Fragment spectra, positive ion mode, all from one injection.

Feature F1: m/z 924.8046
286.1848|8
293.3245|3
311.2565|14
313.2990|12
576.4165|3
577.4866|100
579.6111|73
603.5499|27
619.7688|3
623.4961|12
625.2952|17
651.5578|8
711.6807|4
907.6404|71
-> Best ion formula, uncertain: C59H106NO6+. Elutes at 25.1 min.
Annotated peaks: 311.2565 C19H35O3+; 577.4866 C36H65O5+; 579.6111 C39H79O2+; 651.5578 C40H75O6+; 711.6807 C45H91O5+

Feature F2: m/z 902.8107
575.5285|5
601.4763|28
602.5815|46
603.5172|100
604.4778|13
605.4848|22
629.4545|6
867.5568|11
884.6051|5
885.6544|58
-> Ion formula C57H108NO6+; adduct and structure open. Likely class: Glycerolipids. Elutes at 25.4 min.
Annotated peaks: 575.5285 C34H71O6+; 602.5815 C40H76NO2+

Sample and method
Organism or sample type: Mus musculus
Instrument: LTQ-FT Thermo Scientific
Study design: Lipid droplets were isolated from hepatocytes of mice that were fed normal chow, fasted, or fed a high-fat diet. Lipidomic profiles of triacylglycerols and phospholipids were compared to see how nutritional stress changes the lipid droplet lipidome.
Genotype: wild type
Method: TG positive mode LC-MS, LTQ ion trap
Treatment: fasted, normal chow diet
Material: hepatocyte lipid droplets
Dataset: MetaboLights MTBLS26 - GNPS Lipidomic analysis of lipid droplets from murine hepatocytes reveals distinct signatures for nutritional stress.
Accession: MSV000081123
